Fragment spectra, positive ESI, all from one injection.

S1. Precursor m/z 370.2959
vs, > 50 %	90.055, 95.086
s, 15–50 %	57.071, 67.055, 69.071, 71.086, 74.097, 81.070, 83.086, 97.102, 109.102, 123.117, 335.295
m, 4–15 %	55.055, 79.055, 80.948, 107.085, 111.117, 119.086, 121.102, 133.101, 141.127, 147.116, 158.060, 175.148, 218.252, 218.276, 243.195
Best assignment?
The ion is C21H40NO4+. Elutes at 5.1 min.
Assigned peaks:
  m/z 175.148 C13H19+
  m/z 141.127 C9H17O+
  m/z 133.101 C10H13+
  m/z 123.117 C9H15+
  m/z 121.102 C9H13+
  m/z 119.086 C9H11+
  m/z 111.117 C8H15+
  m/z 109.102 C8H13+
  m/z 107.085 C8H11+
  m/z 97.102 C7H13+
  m/z 95.086 C7H11+
  m/z 90.055 C3H8NO2+
  m/z 83.086 C6H11+
  m/z 81.070 C6H9+
  m/z 79.055 C6H7+
  m/z 74.097 C4H12N+
  m/z 71.086 C5H11+
  m/z 69.071 C5H9+
  m/z 67.055 C5H7+
  m/z 57.071 C4H9+
  m/z 55.055 C4H7+

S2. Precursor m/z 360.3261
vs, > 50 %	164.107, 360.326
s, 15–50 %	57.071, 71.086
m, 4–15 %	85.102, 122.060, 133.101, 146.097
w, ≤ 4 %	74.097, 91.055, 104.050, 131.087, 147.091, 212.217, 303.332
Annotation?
The ion is C24H42NO+. Elutes at 5.9 min.
Assigned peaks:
  m/z 360.326 C24H42NO+ precursor
  m/z 164.107 C10H14NO+
  m/z 146.097 C10H12N+
  m/z 133.101 C10H13+
  m/z 122.060 C7H8NO+
  m/z 85.102 C6H13+
  m/z 71.086 C5H11+
  m/z 57.071 C4H9+

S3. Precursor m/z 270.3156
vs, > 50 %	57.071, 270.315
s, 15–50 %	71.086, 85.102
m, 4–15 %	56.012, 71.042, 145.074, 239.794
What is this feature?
The ion is C18H40N+. Elutes at 7.5 min.
Assigned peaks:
  m/z 270.315 C18H40N+ precursor
  m/z 85.102 C6H13+
  m/z 71.086 C5H11+
  m/z 57.071 C4H9+

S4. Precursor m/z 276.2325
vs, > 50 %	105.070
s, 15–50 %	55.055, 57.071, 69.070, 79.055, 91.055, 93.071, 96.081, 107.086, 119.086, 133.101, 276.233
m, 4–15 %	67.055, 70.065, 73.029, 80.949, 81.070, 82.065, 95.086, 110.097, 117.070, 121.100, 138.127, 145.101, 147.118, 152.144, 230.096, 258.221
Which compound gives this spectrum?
The ion is C18H30NO+. Elutes at 5.4 min.
Assigned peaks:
  m/z 276.233 C18H30NO+ precursor
  m/z 258.221 C18H28N+ loss of H2O
  m/z 152.144 C10H18N+
  m/z 147.118 C11H15+
  m/z 145.101 C11H13+
  m/z 138.127 C9H16N+
  m/z 133.101 C10H13+
  m/z 119.086 C9H11+
  m/z 117.070 C9H9+
  m/z 110.097 C7H12N+
  m/z 107.086 C8H11+
  m/z 105.070 C8H9+
  m/z 96.081 C6H10N+
  m/z 95.086 C7H11+
  m/z 93.071 C7H9+
  m/z 91.055 C7H7+
  m/z 82.065 C5H8N+
  m/z 81.070 C6H9+
  m/z 79.055 C6H7+
  m/z 70.065 C4H8N+
  m/z 69.070 C5H9+
  m/z 67.055 C5H7+
  m/z 57.071 C4H9+
  m/z 55.055 C4H7+

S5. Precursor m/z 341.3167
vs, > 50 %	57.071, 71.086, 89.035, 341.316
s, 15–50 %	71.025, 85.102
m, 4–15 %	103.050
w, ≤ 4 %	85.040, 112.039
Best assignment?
Likely formula C20H40N2O2 ([M+H]+, ion C20H41N2O2+). Elutes at 5.7 min.
Assigned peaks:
  m/z 341.316 C20H41N2O2+ precursor
  m/z 103.050 C3H7N2O2+
  m/z 89.035 C2H5N2O2+
  m/z 85.102 C6H13+
  m/z 71.086 C5H11+
  m/z 71.025 C2H3N2O+
  m/z 57.071 C4H9+

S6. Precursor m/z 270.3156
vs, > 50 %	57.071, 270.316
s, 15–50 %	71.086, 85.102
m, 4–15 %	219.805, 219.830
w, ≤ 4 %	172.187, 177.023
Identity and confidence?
The ion is C18H40N+. Likely class: Organonitrogen compounds. Elutes at 7.0 min.
Assigned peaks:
  m/z 270.316 C18H40N+ precursor
  m/z 85.102 C6H13+
  m/z 71.086 C5H11+
  m/z 57.071 C4H9+

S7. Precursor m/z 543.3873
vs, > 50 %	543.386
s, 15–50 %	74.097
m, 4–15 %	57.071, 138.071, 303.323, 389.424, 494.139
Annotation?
Not annotated. Elutes at 5.6 min.

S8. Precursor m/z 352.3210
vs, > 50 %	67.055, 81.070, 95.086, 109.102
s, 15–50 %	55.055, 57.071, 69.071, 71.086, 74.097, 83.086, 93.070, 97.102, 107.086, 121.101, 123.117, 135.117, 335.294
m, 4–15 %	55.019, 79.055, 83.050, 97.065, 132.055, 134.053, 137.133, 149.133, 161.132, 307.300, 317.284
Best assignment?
The ion is C22H42NO2+. Elutes at 5.5 min.
Assigned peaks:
  m/z 335.294 C22H39O2+ loss of NH3
  m/z 317.284 C22H37O+ loss of H2O + NH3
  m/z 307.300 C21H39O+ loss of CH3NO
  m/z 161.132 C12H17+
  m/z 149.133 C11H17+
  m/z 137.133 C10H17+
  m/z 135.117 C10H15+
  m/z 123.117 C9H15+
  m/z 121.101 C9H13+
  m/z 109.102 C8H13+
  m/z 107.086 C8H11+
  m/z 97.102 C7H13+
  m/z 97.065 C6H9O+
  m/z 95.086 C7H11+
  m/z 93.070 C7H9+
  m/z 83.086 C6H11+
  m/z 83.050 C5H7O+
  m/z 81.070 C6H9+
  m/z 79.055 C6H7+
  m/z 71.086 C5H11+
  m/z 69.071 C5H9+
  m/z 67.055 C5H7+
  m/z 57.071 C4H9+
  m/z 55.055 C4H7+
  m/z 55.019 C3H3O+

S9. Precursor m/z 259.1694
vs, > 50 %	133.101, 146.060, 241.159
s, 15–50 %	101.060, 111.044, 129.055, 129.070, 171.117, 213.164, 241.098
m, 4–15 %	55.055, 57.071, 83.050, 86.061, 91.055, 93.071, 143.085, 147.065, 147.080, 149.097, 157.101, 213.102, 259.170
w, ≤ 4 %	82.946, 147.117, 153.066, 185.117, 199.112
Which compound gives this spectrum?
The ion is C17H23O2+. Elutes at 5.2 min.
Ranked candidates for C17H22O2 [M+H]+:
  7% Cicutoxin, CCCC(O)C=CC=CC=CC#CC#CCCCO
  93% other
Assigned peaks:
  m/z 259.170 C17H23O2+ precursor
  m/z 241.159 C17H21O+ loss of H2O
  m/z 213.164 C16H21+ loss of CH2O2
  m/z 171.117 C13H15+ loss of C4H8O2
  m/z 157.101 C12H13+
  m/z 149.097 C10H13O+
  m/z 147.080 C10H11O+
  m/z 143.085 C11H11+
  m/z 133.101 C10H13+
  m/z 129.070 C10H9+
  m/z 111.044 C6H7O2+
  m/z 101.060 C5H9O2+
  m/z 93.071 C7H9+
  m/z 91.055 C7H7+
  m/z 83.050 C5H7O+
  m/z 57.071 C4H9+
  m/z 55.055 C4H7+

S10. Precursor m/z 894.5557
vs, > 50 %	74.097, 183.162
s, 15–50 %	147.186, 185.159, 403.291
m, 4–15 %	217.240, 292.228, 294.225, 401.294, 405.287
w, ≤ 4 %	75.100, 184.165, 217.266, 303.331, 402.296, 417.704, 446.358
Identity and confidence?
Unassigned. Elutes at 5.5 min.

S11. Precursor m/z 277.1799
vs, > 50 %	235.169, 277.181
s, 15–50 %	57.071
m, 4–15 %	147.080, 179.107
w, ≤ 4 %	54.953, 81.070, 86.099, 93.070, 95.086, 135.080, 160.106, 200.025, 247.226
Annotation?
The ion is C17H25O3+. May be an in-source fragment. Elutes at 5.1 min.
Assigned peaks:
  m/z 277.181 C17H25O3+ precursor
  m/z 235.169 C15H23O2+ loss of C2H2O
  m/z 179.107 C11H15O2+ loss of C6H10O
  m/z 147.080 C10H11O+
  m/z 57.071 C4H9+

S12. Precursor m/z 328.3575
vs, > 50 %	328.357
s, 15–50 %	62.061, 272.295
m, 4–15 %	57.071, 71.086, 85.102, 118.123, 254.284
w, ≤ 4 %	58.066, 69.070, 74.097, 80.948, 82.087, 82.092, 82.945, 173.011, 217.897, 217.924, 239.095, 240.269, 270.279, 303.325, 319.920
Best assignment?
Likely formula C21H45NO ([M+H]+, ion C21H46NO+). Likely class: Organonitrogen compounds. Elutes at 5.2 min.
Assigned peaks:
  m/z 328.357 C21H46NO+ precursor
  m/z 272.295 C17H38NO+ loss of C4H8
  m/z 254.284 C17H36N+ loss of C4H10O
  m/z 118.123 C6H16NO+
  m/z 85.102 C6H13+
  m/z 71.086 C5H11+
  m/z 62.061 C2H8NO+
  m/z 57.071 C4H9+

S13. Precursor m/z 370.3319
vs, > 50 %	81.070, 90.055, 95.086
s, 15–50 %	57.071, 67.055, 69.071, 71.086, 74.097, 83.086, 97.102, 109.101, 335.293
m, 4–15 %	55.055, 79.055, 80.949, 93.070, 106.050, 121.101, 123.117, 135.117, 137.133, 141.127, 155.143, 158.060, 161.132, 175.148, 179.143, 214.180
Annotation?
The ion is C22H44NO3+. Elutes at 5.1 min.
Assigned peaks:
  m/z 214.180 C12H24NO2+
  m/z 179.143 C12H19O+
  m/z 175.148 C13H19+
  m/z 161.132 C12H17+
  m/z 155.143 C10H19O+
  m/z 141.127 C9H17O+
  m/z 137.133 C10H17+
  m/z 135.117 C10H15+
  m/z 123.117 C9H15+
  m/z 121.101 C9H13+
  m/z 109.101 C8H13+
  m/z 106.050 C3H8NO3+
  m/z 97.102 C7H13+
  m/z 95.086 C7H11+
  m/z 93.070 C7H9+
  m/z 90.055 C3H8NO2+
  m/z 83.086 C6H11+
  m/z 81.070 C6H9+
  m/z 79.055 C6H7+
  m/z 74.097 C4H12N+
  m/z 71.086 C5H11+
  m/z 69.071 C5H9+
  m/z 67.055 C5H7+
  m/z 57.071 C4H9+
  m/z 55.055 C4H7+

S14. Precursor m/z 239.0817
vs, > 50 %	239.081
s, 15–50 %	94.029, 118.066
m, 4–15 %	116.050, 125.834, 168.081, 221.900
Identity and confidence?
Likely formula C14H10N2O2 ([M+H]+, ion C14H11N2O2+). Elutes at 7.9 min.
Assigned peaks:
  m/z 239.081 C14H11N2O2+ precursor
  m/z 168.081 C12H10N+ loss of C2HNO2
  m/z 118.066 C8H8N+
  m/z 116.050 C8H6N+
  m/z 94.029 C5H4NO+

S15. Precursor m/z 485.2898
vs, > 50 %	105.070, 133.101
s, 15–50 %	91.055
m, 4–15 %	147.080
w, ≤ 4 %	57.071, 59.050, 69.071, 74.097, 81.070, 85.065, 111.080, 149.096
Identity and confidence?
The ion is C29H41O6+. Elutes at 5.3 min.
Assigned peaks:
  m/z 147.080 C10H11O+
  m/z 133.101 C10H13+
  m/z 105.070 C8H9+
  m/z 91.055 C7H7+

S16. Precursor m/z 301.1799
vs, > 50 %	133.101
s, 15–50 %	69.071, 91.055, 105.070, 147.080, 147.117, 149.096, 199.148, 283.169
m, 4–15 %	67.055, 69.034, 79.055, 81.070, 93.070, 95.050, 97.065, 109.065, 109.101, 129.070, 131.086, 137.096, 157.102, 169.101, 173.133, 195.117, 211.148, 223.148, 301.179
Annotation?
The ion is C19H25O3+. Elutes at 5.3 min.
Assigned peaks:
  m/z 301.179 C19H25O3+ precursor
  m/z 283.169 C19H23O2+ loss of H2O
  m/z 223.148 C17H19+ loss of C2H6O3
  m/z 211.148 C16H19+ loss of C3H6O3
  m/z 199.148 C15H19+
  m/z 195.117 C15H15+
  m/z 173.133 C13H17+
  m/z 169.101 C13H13+
  m/z 157.102 C12H13+
  m/z 149.096 C10H13O+
  m/z 147.117 C11H15+
  m/z 147.080 C10H11O+
  m/z 137.096 C9H13O+
  m/z 133.101 C10H13+
  m/z 131.086 C10H11+
  m/z 129.070 C10H9+
  m/z 109.101 C8H13+
  m/z 109.065 C7H9O+
  m/z 105.070 C8H9+
  m/z 97.065 C6H9O+
  m/z 95.050 C6H7O+
  m/z 93.070 C7H9+
  m/z 91.055 C7H7+
  m/z 81.070 C6H9+
  m/z 79.055 C6H7+
  m/z 69.071 C5H9+
  m/z 69.034 C4H5O+
  m/z 67.055 C5H7+

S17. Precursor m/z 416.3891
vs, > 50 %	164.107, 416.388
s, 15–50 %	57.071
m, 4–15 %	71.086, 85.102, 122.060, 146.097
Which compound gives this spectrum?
Likely formula C28H49NO ([M+H]+, ion C28H50NO+). Elutes at 6.8 min.
Assigned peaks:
  m/z 416.388 C28H50NO+ precursor
  m/z 164.107 C10H14NO+
  m/z 146.097 C10H12N+
  m/z 122.060 C7H8NO+
  m/z 85.102 C6H13+
  m/z 71.086 C5H11+
  m/z 57.071 C4H9+

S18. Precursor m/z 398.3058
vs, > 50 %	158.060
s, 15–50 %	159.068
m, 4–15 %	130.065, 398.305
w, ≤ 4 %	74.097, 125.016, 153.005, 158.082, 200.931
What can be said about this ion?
Tentative composition C26H40NO2+. Elutes at 6.0 min.
Ranked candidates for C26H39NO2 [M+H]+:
  5% CCCCCCCCCCCCCCCC(=O)OCc1ccc2cccnc2c1 (in silico)
  5% quinolin-4-ylmethyl hexadecanoate, CCCCCCCCCCCCCCCC(=O)OCc1ccnc2ccccc12
  90% other
Assigned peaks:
  m/z 398.305 C26H40NO2+ precursor
  m/z 159.068 C10H9NO+•
  m/z 158.060 C10H8NO+
  m/z 130.065 C9H8N+

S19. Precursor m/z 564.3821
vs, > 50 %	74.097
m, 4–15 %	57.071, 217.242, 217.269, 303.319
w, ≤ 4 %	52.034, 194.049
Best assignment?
No confident match or formula. Elutes at 6.2 min.

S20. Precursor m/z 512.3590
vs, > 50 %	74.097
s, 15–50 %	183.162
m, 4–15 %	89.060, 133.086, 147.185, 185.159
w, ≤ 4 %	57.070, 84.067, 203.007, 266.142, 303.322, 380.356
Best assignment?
Unassigned. Elutes at 5.6 min.

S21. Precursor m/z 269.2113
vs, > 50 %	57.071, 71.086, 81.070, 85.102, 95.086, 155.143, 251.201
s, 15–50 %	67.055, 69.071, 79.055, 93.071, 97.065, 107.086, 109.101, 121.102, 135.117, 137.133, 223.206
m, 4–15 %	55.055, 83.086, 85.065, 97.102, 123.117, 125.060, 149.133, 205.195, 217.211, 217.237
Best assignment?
The ion is C16H29O3+. Elutes at 5.1 min.
Assigned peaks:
  m/z 251.201 C16H27O2+ loss of H2O
  m/z 223.206 C15H27O+ loss of CH2O2
  m/z 205.195 C15H25+ loss of CH2O2 + H2O
  m/z 155.143 C10H19O+
  m/z 149.133 C11H17+
  m/z 137.133 C10H17+
  m/z 135.117 C10H15+
  m/z 125.060 C7H9O2+
  m/z 123.117 C9H15+
  m/z 121.102 C9H13+
  m/z 109.101 C8H13+
  m/z 107.086 C8H11+
  m/z 97.102 C7H13+
  m/z 97.065 C6H9O+
  m/z 95.086 C7H11+
  m/z 93.071 C7H9+
  m/z 85.102 C6H13+
  m/z 85.065 C5H9O+
  m/z 83.086 C6H11+
  m/z 81.070 C6H9+
  m/z 79.055 C6H7+
  m/z 71.086 C5H11+
  m/z 69.071 C5H9+
  m/z 67.055 C5H7+
  m/z 57.071 C4H9+
  m/z 55.055 C4H7+

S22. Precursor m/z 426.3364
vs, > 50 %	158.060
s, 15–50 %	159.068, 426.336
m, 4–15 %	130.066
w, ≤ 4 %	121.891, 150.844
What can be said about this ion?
The ion is C28H44NO2+. Elutes at 6.3 min.
Assigned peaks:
  m/z 426.336 C28H44NO2+ precursor
  m/z 159.068 C10H9NO+•
  m/z 158.060 C10H8NO+
  m/z 130.066 C9H8N+

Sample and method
Organism: Bacillus subtilis
Treatment: sulfamethoxazole
Project: ChemProp2-Xenobiotic Metabolism
